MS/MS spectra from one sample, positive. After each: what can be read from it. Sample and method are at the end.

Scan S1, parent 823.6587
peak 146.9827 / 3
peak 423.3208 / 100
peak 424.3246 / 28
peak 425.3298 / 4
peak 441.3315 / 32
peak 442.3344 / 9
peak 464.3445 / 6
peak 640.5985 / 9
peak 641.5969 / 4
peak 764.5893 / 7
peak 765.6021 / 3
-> Ion formula C54H88NaO4+; adduct and structure open. Likely class: Steroids and steroid derivatives. Estimated probability 0.94. Retention time: 8.0 min.

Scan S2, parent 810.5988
peak 125.0008 / 3
peak 146.9810 / 38 [C2H5NaO4P+]
peak 184.0728 / 100
peak 185.0705 / 4
peak 408.3235 / 11
peak 603.5359 / 2
peak 605.5464 / 7
peak 606.5498 / 3
peak 625.5195 / 4
peak 626.5829 / 2
peak 627.5278 / 15
peak 628.5344 / 6
peak 750.5620 / 2
peak 751.5271 / 6 [C41H77NaO8P+ loss of C3H9N]
peak 752.5255 / 4
peak 753.5256 / 2
peak 808.5794 / 2
peak 810.6033 / 8 [C44H86NNaO8P+ precursor]
-> Ion formula C44H86NNaO8P+; adduct and structure open. Likely class: Glycerophospholipids. Estimated probability 0.95. Retention time: 8.1 min.

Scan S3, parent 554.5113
peak 226.2514 / 57 [C15H32N+]
peak 227.2565 / 11
peak 238.2501 / 7 [C16H32N+]
peak 250.2506 / 6 [C17H32N+]
peak 252.2632 / 6
peak 264.2670 / 14 [C18H34N+]
peak 460.4883 / 45 [C32H62N+ loss of C2H6O4]
peak 461.4903 / 13
peak 462.4973 / 9 [C32H64N+ loss of C2H4O4]
peak 463.5056 / 6
peak 472.4881 / 22 [C33H62N+ loss of CH6O4]
peak 473.4892 / 11
peak 490.4959 / 33 [C33H64NO+ loss of CH2O2 + H2O]
peak 491.4970 / 15
peak 506.4921 / 87 [C33H64NO2+ loss of CH4O2]
peak 507.4976 / 30
peak 508.4987 / 10
peak 518.4935 / 47 [C34H64NO2+ loss of 2 H2O]
peak 519.4930 / 21
peak 536.5016 / 100 [C34H66NO3+ loss of H2O]
peak 537.5058 / 35
peak 538.5007 / 6
-> C34H68NO4+; most likely C34H67NO4 as [M+H]+. No structure assigned. Estimated probability 0.99. Retention time: 8.1 min.

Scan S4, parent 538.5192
peak 236.2330 / 7
peak 252.2642 / 3
peak 264.2677 / 100 [C18H34N+]
peak 265.2689 / 23
peak 282.2758 / 10 [C18H36NO+]
peak 283.2814 / 2
peak 520.5109 / 3
-> ceramide; Cer 18:1;O2/16:0; C34H67NO3; [M+H]+. Retention time: 8.2 min.

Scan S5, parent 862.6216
peak 252.2667 / 9 [C17H34N+]
peak 256.2608 / 3 [C16H34NO+]
peak 264.2666 / 100 [C18H34N+]
peak 265.2727 / 19
peak 266.2772 / 2
peak 282.2775 / 15 [C18H36NO+]
peak 283.2650 / 2
peak 490.4980 / 2 [C33H64NO+]
peak 502.4973 / 8 [C34H64NO+]
peak 520.4214 / 3
peak 520.5074 / 34 [C34H66NO2+]
peak 521.5118 / 12
peak 844.6164 / 3 [C46H86NO12+ loss of H2O]
-> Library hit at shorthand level: Hex2Cer 18:1;O2/16:0 | C46H87NO13 | [M+H]+. Double-bond positions are not determined. Retention time: 8.4 min.

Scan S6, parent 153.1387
peak 96.0539 / 5
peak 96.0812 / 13 [C6H10N+ loss of C3H7N]
peak 97.0840 / 9
peak 98.0810 / 4
peak 111.0915 / 8 [C6H11N2+ loss of C3H6]
peak 153.1371 / 100 [C9H17N2+ precursor]
-> Ion formula C9H17N2+; adduct and structure open. Estimated probability 1.00. Retention time: 8.7 min.

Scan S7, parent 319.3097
peak 108.0674 / 3
peak 109.0745 / 18 [C6H9N2+]
peak 110.0806 / 3
peak 120.0806 / 2 [C8H10N+]
peak 121.0782 / 2
peak 122.0824 / 4
peak 135.0905 / 3 [C8H11N2+]
peak 150.1148 / 1
peak 184.8901 / 3
peak 193.1705 / 2 [C12H21N2+]
peak 204.1792 / 1
peak 219.1907 / 2
peak 264.2694 / 1 [C18H34N+ loss of C3H5N]
peak 276.2421 / 1
peak 291.2781 / 2 [C19H35N2+ loss of C2H4]
peak 302.2812 / 1 [C21H36N+ loss of NH3]
peak 304.2486 / 2
peak 304.2906 / 3
peak 317.1474 / 1
peak 317.2606 / 1
peak 319.3080 / 100 [C21H39N2+ precursor]
-> Ion formula C21H39N2+; adduct and structure open. Estimated probability 0.99. Retention time: 8.8 min.

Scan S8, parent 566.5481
peak 135.1148 / 2
peak 158.9594 / 6
peak 184.8898 / 2
peak 226.9503 / 19
peak 236.2334 / 3
peak 250.2523 / 4
peak 264.2036 / 5
peak 264.2679 / 100 [C18H34N+]
peak 265.2645 / 9
peak 282.2808 / 8
peak 283.2873 / 3
peak 362.9183 / 3
peak 548.4792 / 2
peak 548.5276 / 3
peak 564.4678 / 10
peak 564.5458 / 59
peak 566.5500 / 4 [C36H72NO3+ precursor]
-> ceramide; Cer 18:1;O2/18:0; C36H71NO3; [M+H]+. Retention time: 8.8 min.

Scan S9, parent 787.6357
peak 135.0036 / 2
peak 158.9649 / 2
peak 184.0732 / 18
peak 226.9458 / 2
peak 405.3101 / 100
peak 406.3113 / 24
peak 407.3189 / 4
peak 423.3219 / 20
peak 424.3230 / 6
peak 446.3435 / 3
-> Ion formula C54H84NaO2+; adduct and structure open. Likely class: Steroids and steroid derivatives. Estimated probability 1.00. Retention time: 9.1 min.

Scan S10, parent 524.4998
peak 236.2360 / 4
peak 238.2525 / 13 [C16H32N+]
peak 250.2506 / 100 [C17H32N+]
peak 251.2537 / 17
peak 252.2598 / 2
peak 264.2675 / 6 [C18H34N+]
peak 268.2630 / 16 [C17H34NO+]
peak 269.2659 / 3
-> C33H66NO3+; most likely C33H65NO3 as [M+H]+. No structure assigned. Likely class: Sphingolipids. Estimated probability 1.00. Retention time: 9.2 min.

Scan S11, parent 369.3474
peak 95.0843 / 17 [C7H11+]
peak 105.0676 / 24
peak 107.0853 / 25 [C8H11+]
peak 109.1003 / 35 [C8H13+]
peak 119.0835 / 12 [C9H11+]
peak 121.0995 / 24 [C9H13+]
peak 123.1168 / 14 [C9H15+]
peak 133.1021 / 31 [C10H13+]
peak 135.1161 / 41 [C10H15+]
peak 147.1155 / 100 [C11H15+]
peak 148.1211 / 15
peak 149.1290 / 33
peak 161.1319 / 85 [C12H17+]
peak 162.1374 / 12
peak 175.1464 / 32 [C13H19+]
peak 187.1480 / 14 [C14H19+]
peak 189.1637 / 17 [C14H21+]
peak 201.1606 / 21
peak 203.1755 / 13
peak 215.1799 / 24 [C16H23+]
peak 259.2425 / 15 [C19H31+]
peak 369.3500 / 35 [C27H45+ precursor]
-> Ion formula C27H45+; adduct and structure open. Likely class: Steroids and steroid derivatives. Estimated probability 0.98. Retention time: 9.2 min.

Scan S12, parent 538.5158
peak 236.2364 / 3
peak 252.2668 / 12 [C17H34N+]
peak 253.2698 / 2
peak 264.2663 / 100 [C18H34N+]
peak 265.2705 / 20
peak 282.2776 / 16 [C18H36NO+]
peak 283.2798 / 3
-> Cer 18:1;O2/16:0, C34H67NO3, [M+H]+; ceramide by its class-specific fragments. Double-bond positions are not determined. Retention time: 9.4 min.

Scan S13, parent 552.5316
peak 236.2359 / 6 [C16H30N+]
peak 238.2494 / 13
peak 239.2577 / 4
peak 250.2506 / 100 [C17H32N+]
peak 251.2550 / 19
peak 252.2658 / 11 [C17H34N+]
peak 264.2656 / 60 [C18H34N+]
peak 265.2705 / 13
peak 266.2824 / 2
peak 268.2613 / 14 [C17H34NO+]
peak 269.2682 / 4
peak 278.2854 / 4
peak 282.2758 / 10 [C18H36NO+]
peak 283.2832 / 2
peak 284.2905 / 4
-> ceramide; Cer 35:1;O2; C35H69NO3; [M+H]+. Retention time: 9.7 min.

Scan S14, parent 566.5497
peak 252.2677 / 11 [C17H34N+]
peak 264.2670 / 100 [C18H34N+]
peak 265.2711 / 20
peak 282.2777 / 16 [C18H36NO+]
peak 283.2797 / 3
-> Lipid: Cer 18:1;O2/18:0 (C36H71NO3, [M+H]+). Double-bond positions are not determined. Retention time: 9.9 min.

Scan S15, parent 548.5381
peak 236.2364 / 3
peak 252.2651 / 12 [C17H34N+]
peak 253.2659 / 2
peak 264.2689 / 100 [C18H34N+]
peak 265.2691 / 23
peak 282.2789 / 17 [C18H36NO+]
peak 283.2751 / 2
peak 284.2973 / 2
-> [M+H-H2O]+ of Cer 18:1;O2/18:0, C36H71NO3 (rule-based lipid annotation). Retention time: 10.0 min.

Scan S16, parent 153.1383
peak 96.0793 / 4 [C6H10N+ loss of C3H7N]
peak 97.0874 / 3
peak 111.0509 / 3
peak 125.1075 / 17 [C7H13N2+ loss of C2H4]
peak 137.0877 / 4
peak 153.1391 / 100 [C9H17N2+ precursor]
-> Ion formula C9H17N2+; adduct and structure open. Estimated probability 1.00. Retention time: 10.1 min.

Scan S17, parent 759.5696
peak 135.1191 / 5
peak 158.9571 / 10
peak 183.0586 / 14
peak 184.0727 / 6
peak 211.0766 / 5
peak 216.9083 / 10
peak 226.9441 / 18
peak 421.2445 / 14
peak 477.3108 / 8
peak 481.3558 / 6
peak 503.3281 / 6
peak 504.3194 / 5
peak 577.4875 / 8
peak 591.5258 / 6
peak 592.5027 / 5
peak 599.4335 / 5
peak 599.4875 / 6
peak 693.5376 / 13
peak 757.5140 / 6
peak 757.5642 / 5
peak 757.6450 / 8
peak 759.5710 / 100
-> Unassigned. Retention time: 10.3 min.

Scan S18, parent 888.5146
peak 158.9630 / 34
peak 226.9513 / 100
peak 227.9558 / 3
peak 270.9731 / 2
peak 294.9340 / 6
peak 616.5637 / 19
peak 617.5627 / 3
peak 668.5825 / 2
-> Not annotated. Retention time: 10.7 min.

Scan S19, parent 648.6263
peak 252.2674 / 10 [C17H34N+]
peak 253.2715 / 2
peak 264.2678 / 100 [C18H34N+]
peak 265.2713 / 17
peak 282.2780 / 16 [C18H36NO+]
peak 283.2808 / 3
peak 630.6207 / 3
peak 645.5997 / 2
-> Head-group and chain ions give ceramide: Cer 18:1;O2/24:1, C42H81NO3, [M+H]+. Double-bond positions are not determined. Retention time: 11.5 min.

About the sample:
Source given for the study: animalia
Instrument: maXis
Preparation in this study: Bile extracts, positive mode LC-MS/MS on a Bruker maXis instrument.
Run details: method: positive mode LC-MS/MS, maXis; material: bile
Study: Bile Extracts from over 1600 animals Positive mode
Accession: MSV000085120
